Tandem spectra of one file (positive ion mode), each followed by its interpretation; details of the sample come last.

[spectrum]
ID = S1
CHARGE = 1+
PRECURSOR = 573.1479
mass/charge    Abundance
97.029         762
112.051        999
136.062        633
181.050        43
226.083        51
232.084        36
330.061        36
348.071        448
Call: C19H25N8O11P, [M+H]+: Nc1ccn(C2OC(CO)C(OP(=O)(O)OCC3OC(n4cnc5c(N)ncnc54)C(O)C3O)C2O)c(=O)n1 or an isomer (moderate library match). Eluted at 500 s.
Peak assignments: 136.062: C5H6N5+ | 112.051: C4H6N3O+ | 97.029: C5H5O2+

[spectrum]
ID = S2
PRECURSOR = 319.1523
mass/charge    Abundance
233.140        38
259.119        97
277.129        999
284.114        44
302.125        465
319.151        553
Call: No annotation. Eluted at 586 s.

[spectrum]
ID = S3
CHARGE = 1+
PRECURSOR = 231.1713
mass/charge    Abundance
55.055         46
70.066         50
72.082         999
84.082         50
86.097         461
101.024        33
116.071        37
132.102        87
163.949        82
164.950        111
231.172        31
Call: C11H23N2O3+; most likely C11H22N2O3 as [M+H]+. No structure assigned. Class: Carboxylic acids and derivatives. Confidence 0.97. Eluted at 502 s.
Peak assignments: 231.172: C11H23N2O3+ (precursor) | 132.102: C6H14NO2+ loss of C5H9NO | 86.097: C5H12N+ | 84.082: C5H10N+ | 72.082: C4H10N+ | 70.066: C4H8N+ | 55.055: C4H7+
Candidates for C11H22N2O3 [M+H]+, with the chance of each: 0.08 Valylleucine, CC(C)CC(NC(=O)C(N)C(C)C)C(=O)O | 0.05 ValylIsoleucine, CCC(C)C(NC(=O)C(N)C(C)C)C(=O)O | 0.87 not listed

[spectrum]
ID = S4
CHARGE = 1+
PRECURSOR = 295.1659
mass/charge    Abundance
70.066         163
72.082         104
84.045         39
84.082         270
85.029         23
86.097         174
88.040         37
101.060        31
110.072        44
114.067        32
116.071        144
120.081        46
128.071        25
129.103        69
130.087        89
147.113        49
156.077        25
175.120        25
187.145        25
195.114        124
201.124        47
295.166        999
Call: Composition C15H23N2O4+; not identified further. Confidence 0.99. Eluted at 588 s.
Peak assignments: 295.166: C15H23N2O4+ (precursor) | 201.124: C9H17N2O3+ loss of C6H6O | 195.114: C10H15N2O2+ | 187.145: C9H19N2O2+ | 147.113: C6H15N2O2+ | 130.087: C6H12NO2+ | 129.103: C6H13N2O+ | 128.071: C6H10NO2+ | 120.081: C8H10N+ | 116.071: C5H10NO2+ | 101.060: C5H9O2+ | 88.040: C3H6NO2+ | 86.097: C5H12N+ | 85.029: C4H5O2+ | 84.082: C5H10N+ | 84.045: C4H6NO+ | 72.082: C4H10N+ | 70.066: C4H8N+

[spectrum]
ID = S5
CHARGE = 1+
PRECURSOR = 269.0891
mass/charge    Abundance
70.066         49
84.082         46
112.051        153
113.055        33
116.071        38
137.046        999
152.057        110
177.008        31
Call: C10H13N4O5+; most likely C10H12N4O5 as [M+H]+. No structure assigned. Class: Purine nucleosides. Confidence 0.96. Eluted at 493 s.
Peak assignments: 137.046: C5H5N4O+ | 112.051: C4H6N3O+ | 84.082: C5H10N+ | 70.066: C4H8N+
Candidates for C10H12N4O5 [M+H]+, with the chance of each: 0.30 Inosine, O=c1nc[nH]c2c1ncn2C1OC(CO)C(O)C1O | 0.04 Allopurinol riboside, OCC1OC(n2ncc3c(O)ncnc32)C(O)C1O | 0.66 not listed

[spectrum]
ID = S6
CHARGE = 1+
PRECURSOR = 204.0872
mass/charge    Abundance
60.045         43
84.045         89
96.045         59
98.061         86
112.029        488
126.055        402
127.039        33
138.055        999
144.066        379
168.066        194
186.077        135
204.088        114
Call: [M+H-H2O]+, C8H15NO6, CC(=O)NC1C(O)OC(CO)C(O)C1O, N-acetylglucosamine [level 2] Alternative with the same formula: N-Acetyl-D-Mannosamine (CC(O)=NC(C=O)C(O)C(O)C(O)CO). Belongs to Organic oxygen compounds / Organooxygen compounds. Eluted at 6 s.
Peak assignments: 204.088: C8H14NO5+ (precursor) | 186.077: C8H12NO4+ loss of H2O | 168.066: C8H10NO3+ loss of 2 H2O | 144.066: C6H10NO3+ loss of C2H4O2 | 138.055: C7H8NO2+ loss of CH6O3 | 127.039: C6H7O3+ loss of C2H7NO2 | 126.055: C6H8NO2+ loss of C2H6O3 | 98.061: C5H8NO+ | 96.045: C5H6NO+ | 84.045: C4H6NO+ | 60.045: C2H6NO+

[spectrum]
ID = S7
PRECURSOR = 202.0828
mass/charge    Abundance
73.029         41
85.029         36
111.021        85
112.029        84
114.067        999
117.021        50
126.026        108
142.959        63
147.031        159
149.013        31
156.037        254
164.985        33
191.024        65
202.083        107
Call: No confident match or formula. Eluted at 17 s.

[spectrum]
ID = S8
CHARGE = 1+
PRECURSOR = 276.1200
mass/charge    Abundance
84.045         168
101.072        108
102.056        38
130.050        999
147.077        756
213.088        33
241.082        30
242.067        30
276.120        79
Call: Neutral formula C10H17N3O6 ([M+H]+); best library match gamma-Glutamylglutamine, SMILES N=C(O)CCC(N=C(O)CCC(N)C(=O)O)C(=O)O. Could also be Glu-Gln (NC(=O)CCC(NC(=O)C(N)CCC(=O)O)C(=O)O). (Organic acids and derivatives > Carboxylic acids and derivatives). Eluted at 22 s.
Peak assignments: 276.120: C10H18N3O6+ (precursor) | 213.088: C9H13N2O4+ loss of CH5NO2 | 147.077: C5H11N2O3+ | 130.050: C5H8NO3+ | 102.056: C4H8NO2+ | 101.072: C4H9N2O+ | 84.045: C4H6NO+

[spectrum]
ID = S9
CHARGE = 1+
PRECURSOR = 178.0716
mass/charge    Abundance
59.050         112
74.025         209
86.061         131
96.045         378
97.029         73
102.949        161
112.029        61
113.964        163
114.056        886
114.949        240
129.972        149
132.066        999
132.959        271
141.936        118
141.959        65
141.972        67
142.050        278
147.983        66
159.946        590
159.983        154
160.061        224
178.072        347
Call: C6H12NO5+; most likely C6H11NO5 as [M+H]+. No structure assigned. Class: Carboxylic acids and derivatives. Confidence 0.97. Eluted at 21 s.
Peak assignments: 178.072: C6H12NO5+ (precursor) | 160.061: C6H10NO4+ loss of H2O | 142.050: C6H8NO3+ loss of 2 H2O | 132.066: C5H10NO3+ loss of CH2O2 | 114.056: C5H8NO2+ loss of CH2O2 + H2O | 97.029: C5H5O2+ loss of CH7NO3 | 96.045: C5H6NO+ loss of CH6O4 | 86.061: C4H8NO+ loss of C2H4O4 | 74.025: C2H4NO2+ | 59.050: C3H7O+

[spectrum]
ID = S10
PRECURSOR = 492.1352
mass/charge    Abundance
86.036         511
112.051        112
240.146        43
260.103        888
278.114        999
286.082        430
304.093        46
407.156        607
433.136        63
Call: No confident match or formula. Eluted at 529 s.

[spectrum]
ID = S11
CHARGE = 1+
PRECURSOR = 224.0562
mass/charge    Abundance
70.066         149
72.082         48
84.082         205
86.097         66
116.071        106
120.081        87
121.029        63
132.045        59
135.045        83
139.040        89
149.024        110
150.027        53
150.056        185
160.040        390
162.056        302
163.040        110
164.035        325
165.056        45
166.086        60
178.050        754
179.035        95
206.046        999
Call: C10H10NO5+; most likely C10H9NO5 as [M+H]+. No structure assigned. Confidence 0.84. Eluted at 531 s.
Peak assignments: 206.046: C10H8NO4+ loss of H2O | 179.035: C9H7O4+ loss of CH3NO | 178.050: C9H8NO3+ loss of CH2O2 | 165.056: C9H9O3+ loss of CHNO2 | 164.035: C8H6NO3+ loss of C2H4O2 | 163.040: C9H7O3+ loss of CH3NO2 | 162.056: C9H8NO2+ loss of CH2O3 | 160.040: C9H6NO2+ loss of CH2O2 + H2O | 150.056: C8H8NO2+ loss of C2H2O3 | 149.024: C8H5O3+ loss of C2H5NO2 | 139.040: C7H7O3+ loss of C3H3NO2 | 135.045: C8H7O2+ loss of C2H3NO3 | 132.045: C8H6NO+ loss of C2H4O4 | 121.029: C7H5O2+

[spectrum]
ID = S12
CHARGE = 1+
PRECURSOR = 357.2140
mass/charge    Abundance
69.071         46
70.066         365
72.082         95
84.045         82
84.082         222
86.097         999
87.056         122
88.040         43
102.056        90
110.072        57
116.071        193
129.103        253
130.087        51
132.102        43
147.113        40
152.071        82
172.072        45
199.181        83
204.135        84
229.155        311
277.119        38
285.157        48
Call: C16H29N4O5+; most likely C16H28N4O5 as [M+H]+. No structure assigned. Confidence 0.92. Eluted at 590 s.
Peak assignments: 285.157: C12H21N4O4+ loss of C4H8O | 229.155: C11H21N2O3+ | 204.135: C8H18N3O3+ | 199.181: C11H23N2O+ | 172.072: C6H10N3O3+ | 152.071: C8H10NO2+ | 132.102: C6H14NO2+ | 130.087: C6H12NO2+ | 129.103: C6H13N2O+ | 116.071: C5H10NO2+ | 110.072: C5H8N3+ | 102.056: C4H8NO2+ | 88.040: C3H6NO2+ | 87.056: C3H7N2O+ | 86.097: C5H12N+ | 84.082: C5H10N+ | 84.045: C4H6NO+ | 72.082: C4H10N+ | 70.066: C4H8N+ | 69.071: C5H9+

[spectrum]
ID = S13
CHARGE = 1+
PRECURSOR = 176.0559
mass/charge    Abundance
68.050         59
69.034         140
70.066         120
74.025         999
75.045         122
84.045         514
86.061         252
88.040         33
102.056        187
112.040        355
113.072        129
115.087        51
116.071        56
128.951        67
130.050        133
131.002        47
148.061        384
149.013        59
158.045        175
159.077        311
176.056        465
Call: Composition C6H10NO5+; not identified further. Class: Carboxylic acids and derivatives. Confidence 0.99. Eluted at 23 s.
Peak assignments: 176.056: C6H10NO5+ (precursor) | 158.045: C6H8NO4+ loss of H2O | 148.061: C5H10NO4+ loss of CO | 130.050: C5H8NO3+ loss of CH2O2 | 112.040: C5H6NO2+ loss of CH2O2 + H2O | 102.056: C4H8NO2+ loss of C2H2O3 | 86.061: C4H8NO+ loss of C2H2O4 | 84.045: C4H6NO+ loss of C2H4O4 | 75.045: C3H7O2+ | 74.025: C2H4NO2+ | 70.066: C4H8N+ | 69.034: C4H5O+ | 68.050: C4H6N+

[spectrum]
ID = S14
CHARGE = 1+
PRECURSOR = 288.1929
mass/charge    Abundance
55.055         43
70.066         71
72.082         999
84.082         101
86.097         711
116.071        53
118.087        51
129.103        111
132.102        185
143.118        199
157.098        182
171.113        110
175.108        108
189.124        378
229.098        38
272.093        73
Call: C13H26N3O4+; most likely C13H25N3O4 as [M+H]+. No structure assigned. Class: Polypeptides. Confidence 0.99. Eluted at 597 s.
Peak assignments: 189.124: C8H17N2O3+ loss of C5H9NO | 175.108: C7H15N2O3+ | 171.113: C8H15N2O2+ | 157.098: C7H13N2O2+ | 143.118: C7H15N2O+ | 132.102: C6H14NO2+ | 129.103: C6H13N2O+ | 118.087: C5H12NO2+ | 116.071: C5H10NO2+ | 86.097: C5H12N+ | 84.082: C5H10N+ | 72.082: C4H10N+ | 70.066: C4H8N+ | 55.055: C4H7+
Candidates for C13H25N3O4 [M+H]+, with the chance of each: 0.19 Val-Gly-Ile, CCC(C)C(NC(=O)CNC(=O)C(N)C(C)C)C(=O)O | 0.09 Val-Gly-Leu, CC(C)CC(NC(=O)CNC(=O)C(N)C(C)C)C(=O)O | 0.72 not listed

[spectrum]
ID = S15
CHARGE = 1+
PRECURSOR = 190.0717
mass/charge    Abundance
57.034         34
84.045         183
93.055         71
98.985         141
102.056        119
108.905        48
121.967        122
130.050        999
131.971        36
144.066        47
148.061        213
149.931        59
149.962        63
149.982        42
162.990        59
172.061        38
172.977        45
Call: C7H12NO5+; most likely C7H11NO5 as [M+H]+. No structure assigned. Confidence 0.98. Eluted at 256 s.
Peak assignments: 148.061: C5H10NO4+ loss of C2H2O | 144.066: C6H10NO3+ loss of CH2O2 | 130.050: C5H8NO3+ loss of C2H4O2 | 102.056: C4H8NO2+ loss of C3H4O3 | 93.055: C3H9O3+ loss of C4H3NO2 | 84.045: C4H6NO+
Candidates for C7H11NO5 [M+H]+, with the chance of each: 0.34 N-acetyl-dl-glutamic acid, CC(=O)NC(CCC(=O)O)C(=O)O | 0.66 not listed

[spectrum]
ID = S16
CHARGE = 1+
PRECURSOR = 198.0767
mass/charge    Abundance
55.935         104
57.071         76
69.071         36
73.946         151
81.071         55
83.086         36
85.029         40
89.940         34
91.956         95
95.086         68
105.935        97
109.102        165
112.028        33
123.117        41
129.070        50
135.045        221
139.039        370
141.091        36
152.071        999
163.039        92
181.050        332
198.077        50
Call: C9H12NO4+; most likely C9H11NO4 as [M+H]+. No structure assigned. Confidence 0.99. Eluted at 360 s.
Peak assignments: 198.077: C9H12NO4+ (precursor) | 181.050: C9H9O4+ loss of NH3 | 163.039: C9H7O3+ loss of H2O + NH3 | 152.071: C8H10NO2+ loss of CH2O2 | 139.039: C7H7O3+ loss of C2H5NO | 135.045: C8H7O2+ loss of CH5NO2 | 95.086: C7H11+ | 85.029: C4H5O2+ | 81.071: C6H9+ | 57.071: C4H9+

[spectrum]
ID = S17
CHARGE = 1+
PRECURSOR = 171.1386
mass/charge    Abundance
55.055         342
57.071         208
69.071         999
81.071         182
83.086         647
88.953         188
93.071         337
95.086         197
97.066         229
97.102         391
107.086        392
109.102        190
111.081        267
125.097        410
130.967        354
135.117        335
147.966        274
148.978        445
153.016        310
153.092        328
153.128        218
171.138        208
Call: C10H19O2+; most likely C10H18O2 as [M+H]+. No structure assigned. Confidence 0.99. Eluted at 105 s.
Peak assignments: 171.138: C10H19O2+ (precursor) | 153.128: C10H17O+ loss of H2O | 135.117: C10H15+ loss of 2 H2O | 125.097: C8H13O+ loss of C2H6O | 111.081: C7H11O+ loss of C3H8O | 109.102: C8H13+ loss of C2H6O2 | 107.086: C8H11+ loss of C2H8O2 | 97.102: C7H13+ loss of C3H6O2 | 97.066: C6H9O+ loss of C4H10O | 95.086: C7H11+ loss of C3H8O2 | 93.071: C7H9+ loss of C3H10O2 | 83.086: C6H11+ loss of C4H8O2 | 81.071: C6H9+ loss of C4H10O2 | 69.071: C5H9+ | 57.071: C4H9+ | 55.055: C4H7+

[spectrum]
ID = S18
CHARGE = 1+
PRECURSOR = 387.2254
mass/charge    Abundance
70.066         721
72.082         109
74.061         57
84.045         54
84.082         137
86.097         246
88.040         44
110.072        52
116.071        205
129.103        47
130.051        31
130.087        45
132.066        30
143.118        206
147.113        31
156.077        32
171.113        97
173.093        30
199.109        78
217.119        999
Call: C17H31N4O6+; most likely C17H30N4O6 as [M+H]+. No structure assigned. Class: Polypeptides. Confidence 0.98. Eluted at 582 s.
Peak assignments: 217.119: C9H17N2O4+ | 199.109: C9H15N2O3+ | 171.113: C8H15N2O2+ | 143.118: C7H15N2O+ | 130.087: C6H12NO2+ | 129.103: C6H13N2O+ | 116.071: C5H10NO2+ | 110.072: C5H8N3+ | 88.040: C3H6NO2+ | 86.097: C5H12N+ | 84.082: C5H10N+ | 84.045: C4H6NO+ | 74.061: C3H8NO+ | 72.082: C4H10N+ | 70.066: C4H8N+
Candidates for C17H30N4O6 [M+H]+, with the chance of each: 0.07 CCC(C)C(NC(=O)CN)C(=O)N1CCCC1C(=O)NC(C(=O)O)C(C)O (in silico) | 0.03 CC(C)CC(NC(=O)CN)C(=O)N1CCCC1C(=O)NC(C(=O)O)C(C)O (in silico) | 0.90 not listed

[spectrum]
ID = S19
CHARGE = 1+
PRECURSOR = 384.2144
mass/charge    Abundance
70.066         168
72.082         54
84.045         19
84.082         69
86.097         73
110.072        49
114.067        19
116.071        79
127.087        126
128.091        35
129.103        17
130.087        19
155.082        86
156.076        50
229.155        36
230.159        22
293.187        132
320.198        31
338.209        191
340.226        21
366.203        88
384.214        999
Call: C18H30N3O6+; most likely C18H29N3O6 as [M+H]+. No structure assigned. Confidence 0.72. Eluted at 595 s.
Peak assignments: 384.214: C18H30N3O6+ (precursor) | 366.203: C18H28N3O5+ loss of H2O | 340.226: C17H30N3O4+ loss of CO2 | 338.209: C17H28N3O4+ loss of CH2O2 | 320.198: C17H26N3O3+ loss of CH2O2 + H2O | 293.187: C16H25N2O3+ loss of C2H5NO3 | 229.155: C11H21N2O3+ | 155.082: C7H11N2O2+ | 130.087: C6H12NO2+ | 129.103: C6H13N2O+ | 127.087: C6H11N2O+ | 116.071: C5H10NO2+ | 114.067: C4H8N3O+ | 110.072: C5H8N3+ | 86.097: C5H12N+ | 84.082: C5H10N+ | 84.045: C4H6NO+ | 72.082: C4H10N+ | 70.066: C4H8N+
Candidates for C18H29N3O6 [M+H]+, with the chance of each: 0.19 CCCNC(=O)C1OC1C(=O)NC(C(=O)N1CCCC1C(=O)O)C(C)CC | 0.81 not listed

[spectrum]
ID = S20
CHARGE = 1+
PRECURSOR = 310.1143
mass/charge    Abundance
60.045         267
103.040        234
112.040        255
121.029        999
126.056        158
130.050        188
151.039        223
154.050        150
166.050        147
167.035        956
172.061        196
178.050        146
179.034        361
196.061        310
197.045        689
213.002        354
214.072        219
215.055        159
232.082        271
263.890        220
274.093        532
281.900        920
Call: C11H20NO9+; most likely C11H19NO9 as [M+H]+. No structure assigned. Confidence 1.00. Eluted at 37 s.
Peak assignments: 274.093: C11H16NO7+ loss of 2 H2O | 232.082: C9H14NO6+ loss of C2H6O3 | 215.055: C9H11O6+ loss of C2H9NO3 | 214.072: C9H12NO5+ loss of C2H8O4 | 197.045: C9H9O5+ | 196.061: C9H10NO4+ | 179.034: C9H7O4+ | 178.050: C9H8NO3+ | 172.061: C7H10NO4+ | 167.035: C8H7O4+ | 166.050: C8H8NO3+ | 154.050: C7H8NO3+ | 151.039: C8H7O3+ | 130.050: C5H8NO3+ | 126.056: C6H8NO2+ | 121.029: C7H5O2+ | 112.040: C5H6NO2+ | 103.040: C4H7O3+ | 60.045: C2H6NO+

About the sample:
Source given for the study: C57BL/6
Acquired on: Q-Exactive
Study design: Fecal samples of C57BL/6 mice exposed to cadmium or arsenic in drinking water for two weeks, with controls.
Method: nanoLC Q-Exactive positive DDA
Study: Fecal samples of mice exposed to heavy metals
